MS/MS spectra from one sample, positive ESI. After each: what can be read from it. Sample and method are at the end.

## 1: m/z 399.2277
86.096, 100 C5H12N+ | 251.175, 74 C14H23N2O2+ (C9H8O2 lost) | 234.149, 34 C14H20NO2+ (C9H11NO2 lost) | 399.228, 25 precursor | 149.060, 20 C9H9O2+ | 121.065, 15 C8H9O+ | 69.070, 5 C5H9+ | 103.123, 5 C5H15N2+ | 252.179, 4 | 381.217, 3
Result: Likely formula C23H30N2O4 ([M+H]+, ion C23H31N2O4+). Likely class: Phenols. Confidence 0.99. tR 223 s.

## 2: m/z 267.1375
107.049, 100 C7H7O+ (C11H12O lost) | 133.065, 32 C9H9O+ (C9H10O lost) | 267.138, 26 precursor | 147.081, 15 C10H11O+ (C8H8O lost) | 159.081, 12 C11H11O+ (C7H8O lost) | 121.065, 5 C8H9O+ (C10H10O lost) | 135.080, 4 | 222.112, 4 | 91.912, 4
Result: Ion formula C18H19O2+; adduct and structure open. Confidence 1.00. tR 223 s.

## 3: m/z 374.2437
219.175, 100 C15H23O+ (C6H9N3O2 lost) | 156.077, 73 C6H10N3O2+ | 110.071, 22 C5H8N3+ | 220.177, 7 | 374.243, 6 precursor | 203.142, 3
Result: Likely formula C21H31N3O3 ([M+H]+, ion C21H32N3O3+). Likely class: Carboxylic acids and derivatives. Confidence 0.98. tR 224 s.
Structure candidates for C21H31N3O3 [M+H]+, most likely first: CC(C)(C)c1cc(CNC(Cc2cnc[nH]2)C(=O)O)cc(C(C)(C)C)c1O (in silico) (0.20); other (0.80)

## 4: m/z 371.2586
371.260, 100 precursor | 353.248, 61 C24H33O2+ (H2O lost) | 81.070, 20 C6H9+ | 119.085, 19 C9H11+ | 95.086, 19 C7H11+ | 159.117, 18 C12H15+ | 255.212, 10 C19H27+ (C5H8O3 lost) | 335.236, 10 C24H31O+ (2 H2O lost) | 105.070, 9 C8H9+ | 107.085, 9 C8H11+ | 121.101, 9 C9H13+ | 131.086, 9 C10H11+ | 93.070, 9 C7H9+ | 183.117, 8 C14H15+ (C10H20O3 lost) | 147.117, 8 C11H15+ | 109.101, 8 C8H13+ | 211.148, 8 C16H19+ (C8H16O3 lost) | 229.159, 7 C16H21O+ (C8H14O2 lost) | 171.117, 7 C13H15+ | 197.132, 6 C15H17+ (C9H18O3 lost) | 199.148, 5 C15H19+ (C9H16O3 lost) | 225.164, 5 C17H21+ (C7H14O3 lost) | 336.246, 5 | 173.132, 5 C13H17+ (C11H18O3 lost) | 193.049, 5 | 213.164, 5 C16H21+ (C8H14O3 lost) | 253.195, 5 C19H25+ (C5H10O3 lost) | 111.130, 4
Result: Ion formula C24H35O3+; adduct and structure open. Likely class: Steroids and steroid derivatives. Confidence 0.99. tR 225 s.

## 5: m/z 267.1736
211.112, 100 C15H15O+ (C4H8 lost) | 267.174, 62 precursor | 209.133, 20 C16H17+ (C3H6O lost) | 169.101, 16 C13H13+ (C6H10O lost) | 225.128, 13 C16H17O+ (C3H6 lost) | 173.096, 12 C12H13O+ (C7H10 lost) | 249.163, 12 C19H21+ (H2O lost) | 95.085, 12 C7H11+ (C12H12O lost) | 197.096, 11 C14H13O+ (C5H10 lost) | 183.117, 9 C14H15+ (C5H8O lost) | 187.111, 9 C13H15O+ (C6H8 lost) | 181.102, 8 C14H13+ (C5H10O lost) | 81.070, 7 C6H9+ (C13H14O lost) | 212.116, 7 | 207.117, 7 C16H15+ (C3H8O lost) | 210.139, 7 | 199.111, 6 C14H15O+ (C5H8 lost) | 167.086, 6 C13H11+ (C6H12O lost) | 145.101, 5 C11H13+ (C8H10O lost) | 195.117, 5 C15H15+ (C4H8O lost) | 168.093, 5 | 193.101, 4 C15H13+ (C4H10O lost) | 185.097, 4 C13H13O+ (C6H10 lost) | 238.172, 4 | 155.086, 4 C12H11+ (C7H12O lost) | 69.070, 4
Result: Ion formula C19H23O+; adduct and structure open. Confidence 0.99. tR 229 s.

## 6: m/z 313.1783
267.174, 100 C19H23O+ (CH2O2 lost) | 211.112, 44 C15H15O+ (C5H10O2 lost) | 173.097, 12 C12H13O+ (C8H12O2 lost) | 313.180, 12 precursor | 209.132, 10 C16H17+ (C4H8O3 lost) | 187.112, 9 C13H15O+ (C7H10O2 lost) | 268.178, 9 | 95.085, 7 C7H11+ | 249.164, 7 C19H21+ (CH2O2 + H2O lost)
Result: Ion formula C20H25O3+; adduct and structure open. Confidence 1.00. tR 230 s.

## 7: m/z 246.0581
246.058, 100 precursor | 228.048, 35 C13H10NOS+ (H2O lost) | 212.071, 29 C13H10NO2+ (H2S lost) | 204.048, 19 C11H10NOS+ (C2H2O lost) | 213.078, 6 C13H11NO2+• | 176.053, 6 C10H10NS+ (C3H2O2 lost) | 145.065, 5 C10H9O+ (C3H3NOS lost) | 159.080, 5 C11H11O+ (C2HNOS lost) | 186.091, 2 C12H12NO+ (COS lost) | 229.031, 2 C13H9O2S+ (NH3 lost) | 201.037, 2 C12H9OS+ (CH3NO lost) | 173.083, 2 | 203.054, 2 C12H11OS+ (HNCO lost) | 131.085, 2 C10H11+ (C3HNO2S lost) | 218.063, 2 C12H12NOS+ (CO lost) | 229.051, 1 | 223.118, 1 | 119.085, 1
Result: Likely formula C13H11NO2S ([M+H]+, ion C13H12NO2S+). Confidence 0.99. tR 235 s.

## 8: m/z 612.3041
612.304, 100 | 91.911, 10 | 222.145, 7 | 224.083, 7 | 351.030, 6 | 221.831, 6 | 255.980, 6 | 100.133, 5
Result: Not annotated. tR 237 s.

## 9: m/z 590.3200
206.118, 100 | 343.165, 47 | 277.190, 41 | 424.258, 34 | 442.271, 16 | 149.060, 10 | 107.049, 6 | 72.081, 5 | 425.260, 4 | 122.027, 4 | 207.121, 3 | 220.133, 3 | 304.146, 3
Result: Unassigned. tR 237 s.

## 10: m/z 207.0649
175.039, 100 C10H7O3+ (CH4O lost) | 119.049, 83 C8H7O+ (C3H4O3 lost) | 147.044, 72 C9H7O2+ coumaroyl acylium | 91.054, 38 C7H7+ benzyl/tropylium | 207.065, 38 precursor | 179.070, 9 C10H11O3+ (CO lost) | 147.117, 5 | 192.043, 4
Result: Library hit: Sinapic acid; C11H12O5; [M+H-H2O]+; Oc1c(OC)cc(C=CC(=O)O)cc1OC. Belongs to Cinnamic acids and derivatives. tR 238 s.

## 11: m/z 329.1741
201.091, 100 C13H13O2+ (C7H12O2 lost) | 329.175, 35 precursor | 227.107, 13 C15H15O2+ (C5H10O2 lost) | 161.060, 8 C10H9O2+ (C10H16O2 lost) | 159.080, 8 | 283.169, 8 C19H23O2+ (CH2O2 lost) | 213.092, 7 C14H13O2+ (C6H12O2 lost) | 145.101, 6 | 202.095, 5 | 187.112, 4 C13H15O+ (C7H10O3 lost) | 265.159, 4 C19H21O+ (CH2O2 + H2O lost) | 107.085, 3 C8H11+
Result: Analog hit: 1,4a-dimethyl-9-oxo-7-propan-2-yl-3,4,10,10a-tetrahydro-2H-phenanthrene-1-carboxylic acid | CC(C)c1ccc2c(c1)C(=O)CC1C(C)(C(=O)O)CCCC21C | [M+H]+ | delta +13.9793 | +O -H2. That gives C20H24O4 ([M+H]+). Probably CH2 oxidized to a carbonyl; the site is not known. The formula is firmer than the structure. tR 238 s.

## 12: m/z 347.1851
201.091, 100 C13H13O2+ (C7H14O3 lost) | 329.175, 60 C20H25O4+ (H2O lost) | 227.106, 13 C15H15O2+ (C5H12O3 lost) | 159.080, 11 C11H11O+ (C9H16O4 lost) | 161.060, 11 C10H9O2+ (C10H18O3 lost) | 283.169, 10 C19H23O2+ (CH2O2 + H2O lost) | 213.091, 9 C14H13O2+ (C6H14O3 lost) | 347.185, 8 precursor | 219.101, 6 C13H15O3+ (C7H12O2 lost) | 107.085, 5 C8H11+ | 330.178, 5
Result: Ion formula C20H27O5+; adduct and structure open. Likely class: Prenol lipids. Confidence 1.00. tR 238 s.

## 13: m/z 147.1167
147.117, 100 precursor | 119.086, 69 C9H11+ (C2H4 lost) | 105.070, 65 C8H9+ (C3H6 lost) | 91.054, 33 C7H7+ (C4H8 lost) | 67.055, 8 C5H7+ (C6H8 lost) | 79.054, 6 C6H7+ (C5H8 lost) | 81.070, 6 C6H9+ (C5H6 lost) | 123.964, 4 | 145.101, 4 | 69.070, 4 C5H9+ (C6H6 lost) | 93.070, 3 C7H9+ (C4H6 lost) | 55.055, 3 C4H7+ (C7H8 lost) | 119.049, 3 | 106.073, 3 | 120.089, 2
Result: Ion formula C11H15+; adduct and structure open. Confidence 1.00. tR 243 s.

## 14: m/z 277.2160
277.216, 100 precursor | 121.101, 47 C9H13+ (C9H16O2 lost) | 93.070, 40 C7H9+ (C11H20O2 lost) | 81.070, 36 C6H9+ (C12H20O2 lost) | 95.086, 35 C7H11+ (C11H18O2 lost) | 107.086, 35 C8H11+ (C10H18O2 lost) | 135.117, 32 C10H15+ (C8H14O2 lost) | 79.054, 24 C6H7+ (C12H22O2 lost) | 149.133, 23 C11H17+ (C7H12O2 lost) | 67.055, 21 C5H7+ | 91.054, 10 C7H7+ (C11H22O2 lost) | 147.117, 9 C11H15+ (C7H14O2 lost) | 109.101, 9 C8H13+ (C10H16O2 lost) | 119.085, 9 C9H11+ (C9H18O2 lost) | 133.101, 7 C10H13+ (C8H16O2 lost) | 157.101, 7 | 185.133, 6 | 181.221, 6 | 145.101, 6 C11H13+ (C7H16O2 lost) | 264.265, 5 | 55.055, 5 C4H7+ | 163.148, 5 C12H19+ (C6H10O2 lost) | 83.085, 5 C6H11+ (C12H18O2 lost) | 105.070, 5 C8H9+ (C10H20O2 lost) | 192.935, 5 | 221.153, 5 C14H21O2+ (C4H8 lost) | 141.032, 5 | 117.069, 4 C9H9+ (C9H20O2 lost)
Result: Ion formula C18H29O2+; adduct and structure open. Confidence 1.00. tR 243 s.

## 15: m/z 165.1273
165.127, 100 precursor | 147.117, 63 C11H15+ (H2O lost) | 119.085, 25 C9H11+ (C2H6O lost) | 121.101, 25 C9H13+ (C2H4O lost) | 81.070, 23 C6H9+ (C5H8O lost) | 105.070, 22 C8H9+ (C3H8O lost) | 93.070, 15 C7H9+ (C4H8O lost) | 109.065, 14 C7H9O+ (C4H8 lost) | 107.085, 13 C8H11+ (C3H6O lost) | 91.054, 11 C7H7+ (C4H10O lost) | 67.055, 10 C5H7+ (C6H10O lost) | 95.086, 10 C7H11+ (C4H6O lost) | 123.080, 9 C8H11O+ (C3H6 lost) | 79.055, 8 C6H7+ (C5H10O lost) | 142.967, 8 | 97.065, 7 C6H9O+ (C5H8 lost) | 109.101, 3 C8H13+ (C3H4O lost) | 137.060, 3 | 123.117, 3 C9H15+ (C2H2O lost) | 120.081, 3 | 69.034, 3 C4H5O+ (C7H12 lost) | 95.049, 3 C6H7O+ (C5H10 lost) | 106.065, 3 | 124.087, 3 | 69.070, 3 C5H9+ (C6H8O lost) | 83.049, 3 C5H7O+ (C6H10 lost) | 147.044, 2 | 148.086, 2
Result: Ion formula C11H17O+; adduct and structure open. Likely class: Organooxygen compounds. Confidence 1.00. tR 243 s.

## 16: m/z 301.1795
301.180, 100 precursor | 199.149, 45 C15H19+ (C4H6O3 lost) | 159.117, 38 C12H15+ (C7H10O3 lost) | 237.163, 21 C18H21+ (CH2O2 + H2O lost) | 157.102, 21 C12H13+ (C7H12O3 lost) | 177.091, 19 C11H13O2+ (C8H12O lost) | 107.085, 18 C8H11+ (C11H14O3 lost) | 145.102, 17 C11H13+ (C8H12O3 lost) | 255.211, 16 | 119.086, 16 C9H11+ (C10H14O3 lost) | 133.101, 16 C10H13+ (C9H12O3 lost) | 131.085, 14 C10H11+ (C9H14O3 lost) | 209.131, 13 | 81.070, 13 C6H9+ | 173.132, 13 C13H17+ (C6H8O3 lost) | 109.101, 12 C8H13+ (C11H12O3 lost) | 147.117, 12 C11H15+ (C8H10O3 lost) | 135.080, 11 C9H11O+ (C10H14O2 lost) | 265.000, 11 | 143.085, 11 C11H11+ (C8H14O3 lost) | 95.085, 11 C7H11+ | 213.162, 11 | 109.066, 11 | 221.964, 10 | 84.003, 8
Result: Ion formula C19H25O3+; adduct and structure open. Confidence 0.98. tR 245 s.

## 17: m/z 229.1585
229.159, 100 precursor | 119.086, 45 C9H11+ (C7H10O lost) | 105.070, 35 C8H9+ (C8H12O lost) | 211.148, 23 C16H19+ (H2O lost) | 171.117, 21 C13H15+ (C3H6O lost) | 159.117, 15 C12H15+ (C4H6O lost) | 169.101, 14 C13H13+ (C3H8O lost) | 187.148, 14 C14H19+ (C2H2O lost) | 145.101, 12 C11H13+ (C5H8O lost) | 133.101, 8 C10H13+ (C6H8O lost) | 95.085, 8 C7H11+ (C9H10O lost) | 155.086, 5 C12H11+ (C4H10O lost) | 123.081, 5 C8H11O+ (C8H10 lost) | 173.133, 4 C13H17+ (C3H4O lost) | 201.164, 4 C15H21+ (CO lost) | 107.086, 4 C8H11+ (C8H10O lost) | 81.070, 4 C6H9+ (C10H12O lost) | 157.101, 4 C12H13+ (C4H8O lost) | 143.086, 3 C11H11+ (C5H10O lost) | 70.065, 3 | 183.118, 3 C14H15+ (C2H6O lost) | 109.101, 3 C8H13+ (C8H8O lost) | 185.132, 3 C14H17+ (C2H4O lost) | 159.080, 3 C11H11O+ (C5H10 lost) | 121.065, 3 C8H9O+ (C8H12 lost) | 173.096, 3 C12H13O+ (C4H8 lost) | 131.085, 2 C10H11+ (C6H10O lost) | 121.101, 2 C9H13+ (C7H8O lost)
Result: Ion formula C16H21O+; adduct and structure open. Confidence 1.00. tR 245 s.

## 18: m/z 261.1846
261.185, 100 precursor | 201.164, 34 C15H21+ (C2H4O2 lost) | 133.101, 34 C10H13+ (C7H12O2 lost) | 225.164, 30 C17H21+ (2 H2O lost) | 119.085, 28 C9H11+ (C8H14O2 lost) | 147.117, 27 C11H15+ (C6H10O2 lost) | 105.070, 24 C8H9+ (C9H16O2 lost) | 243.174, 23 C17H23O+ (H2O lost) | 107.086, 19 C8H11+ (C9H14O2 lost) | 159.117, 17 C12H15+ (C5H10O2 lost) | 145.101, 16 C11H13+ (C6H12O2 lost) | 197.133, 11 C15H17+ (C2H8O2 lost) | 161.132, 10 C12H17+ (C5H8O2 lost) | 183.117, 9 C14H15+ (C3H10O2 lost) | 95.085, 8 C7H11+ (C10H14O2 lost) | 131.086, 8 C10H11+ (C7H14O2 lost) | 121.101, 8 C9H13+ (C8H12O2 lost) | 55.055, 7 C4H7+ | 93.070, 7 C7H9+ (C10H16O2 lost) | 101.060, 6 C5H9O2+ (C12H16 lost) | 215.143, 6 C15H19O+ (C2H6O lost) | 85.065, 6 C5H9O+ (C12H16O lost) | 187.112, 6 C13H15O+ (C4H10O lost) | 173.132, 6 C13H17+ (C4H8O2 lost) | 243.138, 5 | 69.070, 5 C5H9+ (C12H16O2 lost) | 109.101, 5 C8H13+ (C9H12O2 lost) | 135.080, 5 C9H11O+ (C8H14O lost)
Result: Ion formula C17H25O2+; adduct and structure open. Confidence 1.00. tR 245 s.

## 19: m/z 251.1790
251.179, 100 precursor | 209.133, 84 C16H17+ (C3H6 lost) | 167.086, 25 C13H11+ (C6H12 lost) | 208.125, 8 | 181.101, 7 C14H13+ (C5H10 lost) | 210.136, 6 | 233.165, 4 | 179.085, 3 | 180.093, 3 | 194.109, 3 | 193.101, 3
Result: Ion formula C19H23+; adduct and structure open. Confidence 1.00. tR 246 s.

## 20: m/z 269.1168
175.075, 100 C11H11O2+ (C6H6O lost) | 269.117, 58 precursor | 251.107, 45 C17H15O2+ (H2O lost) | 121.065, 12 C8H9O+ (C9H8O2 lost) | 107.049, 7 C7H7O+ (C10H10O2 lost) | 176.079, 7 | 252.111, 6
Result: Ion formula C17H17O3+; adduct and structure open. Confidence 1.00. tR 247 s.

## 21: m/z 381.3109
72.081, 100 C4H10N+ | 89.108, 62 C4H13N2+ | 363.302, 37 C22H39N2O2+ (H2O lost) | 381.314, 13 precursor | 169.105, 9 | 109.101, 9 C8H13+ | 95.085, 9 C7H11+ | 147.179, 9 | 123.118, 7 | 117.069, 7 | 142.861, 7 | 81.070, 7 C6H9+ | 294.774, 7
Result: Likely formula C22H40N2O3 ([M+H]+, ion C22H41N2O3+). Confidence 0.77. tR 248 s.
Structure candidates for C22H40N2O3 [M+H]+, most likely first: CCCCCC(O)C=CC1CCC(=O)C1CCCCC(=O)NCCCCN (in silico) (0.11); other (0.89)

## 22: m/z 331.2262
331.227, 100 precursor | 161.132, 67 C12H17+ (C9H14O3 lost) | 313.216, 59 C21H29O2+ (H2O lost) | 147.116, 47 C11H15+ (C10H16O3 lost) | 135.117, 36 C10H15+ (C11H16O3 lost) | 195.101, 31 C11H15O3+ (C10H16 lost) | 175.149, 31 C13H19+ (C8H12O3 lost) | 159.117, 25 C12H15+ (C9H16O3 lost) | 133.101, 24 C10H13+ (C11H18O3 lost) | 149.133, 23 C11H17+ (C10H14O3 lost) | 231.137, 23 C15H19O2+ (C6H12O lost) | 203.107, 15 C13H15O2+ (C8H16O lost) | 81.070, 15 C6H9+ | 93.070, 13 C7H9+ | 151.076, 13 C9H11O2+ (C12H20O lost) | 267.209, 13 | 255.211, 12 C19H27+ (C2H4O3 lost) | 145.101, 12 C11H13+ (C10H18O3 lost) | 109.101, 12 C8H13+ | 95.085, 11 C7H11+ | 119.085, 11 C9H11+ | 171.117, 11 C13H15+ (C8H16O3 lost) | 121.101, 10 C9H13+ | 285.186, 9 C19H25O2+ (C2H6O lost) | 177.091, 8 C11H13O2+ (C10H18O lost) | 107.086, 8 C8H11+ | 105.070, 8 C8H9+ | 253.194, 7 C19H25+ (C2H6O3 lost)
Result: Ion formula C21H31O3+; adduct and structure open. Likely class: Steroids and steroid derivatives. Confidence 0.99. tR 249 s.

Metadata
Sample origin: Mus musculus
MS platform: Q Exactive
Social defeat: SD
Method: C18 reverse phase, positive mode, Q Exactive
Material: feces
Strain: C57BL/6N
Setting: chronic disruption of rhythms
Time: day 48
Treatment: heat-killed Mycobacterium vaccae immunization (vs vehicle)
Latitude and longitude as deposited: 40.10 N, 107.25 W
Data set: ONR Primary - Stool
